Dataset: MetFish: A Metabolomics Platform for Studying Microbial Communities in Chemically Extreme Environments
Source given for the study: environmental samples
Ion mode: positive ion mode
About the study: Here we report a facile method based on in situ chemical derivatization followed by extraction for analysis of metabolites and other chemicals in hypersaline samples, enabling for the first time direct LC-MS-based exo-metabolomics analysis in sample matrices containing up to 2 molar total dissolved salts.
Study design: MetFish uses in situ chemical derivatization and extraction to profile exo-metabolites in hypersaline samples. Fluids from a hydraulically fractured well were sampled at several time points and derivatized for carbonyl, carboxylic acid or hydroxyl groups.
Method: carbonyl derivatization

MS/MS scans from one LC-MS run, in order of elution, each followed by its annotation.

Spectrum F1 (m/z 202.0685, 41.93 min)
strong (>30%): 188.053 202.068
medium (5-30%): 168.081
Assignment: Ion formula C12H12NS+; adduct and structure open.
Annotated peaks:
168.081: C12H10N+ (H2S lost)
188.053: C11H10NS+ (CH2 lost)
202.068: C12H12NS+ precursor

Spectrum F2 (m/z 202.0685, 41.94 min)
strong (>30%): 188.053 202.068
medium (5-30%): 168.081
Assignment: Ion formula C12H12NS+; adduct and structure open.
Annotated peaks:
168.081: C12H10N+ (H2S lost)
188.053: C11H10NS+ (CH2 lost)
202.068: C12H12NS+ precursor

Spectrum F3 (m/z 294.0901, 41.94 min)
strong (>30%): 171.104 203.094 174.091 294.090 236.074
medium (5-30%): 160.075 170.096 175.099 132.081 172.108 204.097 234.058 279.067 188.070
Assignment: C13H16N3O3S+; most likely C13H15N3O3S as [M+H]+. No structure assigned. Likely class: Naphthalenes.
Annotated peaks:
132.081: C9H10N+
160.075: C10H10NO+
170.096: C12H12N+
188.070: C11H10NO2+
234.058: C12H12NO2S+ (CH4N2O lost)
294.090: C13H16N3O3S+ precursor
Ranked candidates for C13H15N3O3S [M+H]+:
CN(C)c1cccc2c(S(=O)(=O)NNC=O)cccc12 (in silico): 0.13
something else: 0.87

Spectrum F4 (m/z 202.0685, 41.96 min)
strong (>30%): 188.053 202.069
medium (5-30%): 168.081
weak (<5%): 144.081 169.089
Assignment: Ion formula C12H12NS+; adduct and structure open.
Annotated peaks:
144.081: C10H10N+ (C2H2S lost)
168.081: C12H10N+ (H2S lost)
188.053: C11H10NS+ (CH2 lost)
202.069: C12H12NS+ precursor

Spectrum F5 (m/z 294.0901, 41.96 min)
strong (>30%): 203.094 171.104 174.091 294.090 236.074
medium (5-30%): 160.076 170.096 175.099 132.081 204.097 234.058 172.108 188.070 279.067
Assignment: C13H16N3O3S+; most likely C13H15N3O3S as [M+H]+. No structure assigned.
Annotated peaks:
132.081: C9H10N+
160.076: C10H10NO+
170.096: C12H12N+
188.070: C11H10NO2+
234.058: C12H12NO2S+ (CH4N2O lost)
294.090: C13H16N3O3S+ precursor
Ranked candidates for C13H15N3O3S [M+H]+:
CN(C)c1cccc2c(S(=O)(=O)NNC=O)cccc12 (in silico): 0.13
something else: 0.87

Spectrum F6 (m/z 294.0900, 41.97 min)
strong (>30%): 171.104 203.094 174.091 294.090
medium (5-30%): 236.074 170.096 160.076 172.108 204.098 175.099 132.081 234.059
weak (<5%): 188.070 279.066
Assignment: C13H16N3O3S+; most likely C13H15N3O3S as [M+H]+. No structure assigned.
Annotated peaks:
132.081: C9H10N+
160.076: C10H10NO+
170.096: C12H12N+
188.070: C11H10NO2+
234.059: C12H12NO2S+ (CH4N2O lost)
294.090: C13H16N3O3S+ precursor
Ranked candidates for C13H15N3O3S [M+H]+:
CN(C)c1cccc2c(S(=O)(=O)NNC=O)cccc12 (in silico): 0.13
something else: 0.87

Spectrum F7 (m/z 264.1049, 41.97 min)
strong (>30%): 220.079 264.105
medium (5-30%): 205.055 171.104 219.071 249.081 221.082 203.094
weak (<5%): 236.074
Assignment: C14H18NO2S+; most likely C14H17NO2S as [M+H]+. No structure assigned. Likely class: Naphthalenes.
Annotated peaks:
220.079: C12H14NOS+ (C2H4O lost)
264.105: C14H18NO2S+ precursor

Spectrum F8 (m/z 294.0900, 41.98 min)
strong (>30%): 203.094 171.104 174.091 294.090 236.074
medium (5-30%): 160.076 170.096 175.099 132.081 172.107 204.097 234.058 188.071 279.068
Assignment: C13H16N3O3S+; most likely C13H15N3O3S as [M+H]+. No structure assigned. Likely class: Naphthalenes.
Annotated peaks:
132.081: C9H10N+
160.076: C10H10NO+
170.096: C12H12N+
188.071: C11H10NO2+
234.058: C12H12NO2S+ (CH4N2O lost)
294.090: C13H16N3O3S+ precursor
Ranked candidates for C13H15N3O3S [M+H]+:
CN(C)c1cccc2c(S(=O)(=O)NNC=O)cccc12 (in silico): 0.13
something else: 0.87

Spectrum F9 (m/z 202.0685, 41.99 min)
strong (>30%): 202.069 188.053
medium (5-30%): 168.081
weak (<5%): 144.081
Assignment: Ion formula C12H12NS+; adduct and structure open.
Annotated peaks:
144.081: C10H10N+ (C2H2S lost)
168.081: C12H10N+ (H2S lost)
188.053: C11H10NS+ (CH2 lost)
202.069: C12H12NS+ precursor
Ranked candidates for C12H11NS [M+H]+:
4-methyl-2,3-dihydrothieno[3,2-c]quinoline, Cc1nc2ccccc2c2c1CCS2: 0.14
something else: 0.86

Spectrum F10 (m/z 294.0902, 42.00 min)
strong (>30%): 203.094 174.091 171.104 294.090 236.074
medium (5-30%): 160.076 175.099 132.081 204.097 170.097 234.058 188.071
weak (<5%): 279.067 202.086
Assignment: C13H16N3O3S+; most likely C13H15N3O3S as [M+H]+. No structure assigned. Likely class: Naphthalenes.
Annotated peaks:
132.081: C9H10N+
160.076: C10H10NO+
170.097: C12H12N+
188.071: C11H10NO2+
202.086: C12H12NO2+ (CH4N2OS lost)
234.058: C12H12NO2S+ (CH4N2O lost)
294.090: C13H16N3O3S+ precursor
Ranked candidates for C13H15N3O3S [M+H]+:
CN(C)c1cccc2c(S(=O)(=O)NNC=O)cccc12 (in silico): 0.13
something else: 0.87

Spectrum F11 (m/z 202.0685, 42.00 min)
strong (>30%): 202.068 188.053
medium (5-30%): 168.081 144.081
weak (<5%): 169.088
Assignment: Ion formula C12H12NS+; adduct and structure open.
Annotated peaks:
144.081: C10H10N+ (C2H2S lost)
168.081: C12H10N+ (H2S lost)
188.053: C11H10NS+ (CH2 lost)
202.068: C12H12NS+ precursor
Ranked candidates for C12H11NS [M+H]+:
4-methyl-2,3-dihydrothieno[3,2-c]quinoline, Cc1nc2ccccc2c2c1CCS2: 0.14
something else: 0.86

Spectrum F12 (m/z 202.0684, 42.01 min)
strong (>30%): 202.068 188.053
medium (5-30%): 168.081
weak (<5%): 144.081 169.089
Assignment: Ion formula C12H12NS+; adduct and structure open.
Annotated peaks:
144.081: C10H10N+ (C2H2S lost)
168.081: C12H10N+ (H2S lost)
188.053: C11H10NS+ (CH2 lost)
202.068: C12H12NS+ precursor
Ranked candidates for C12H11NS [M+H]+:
4-methyl-2,3-dihydrothieno[3,2-c]quinoline, Cc1nc2ccccc2c2c1CCS2: 0.14
something else: 0.86
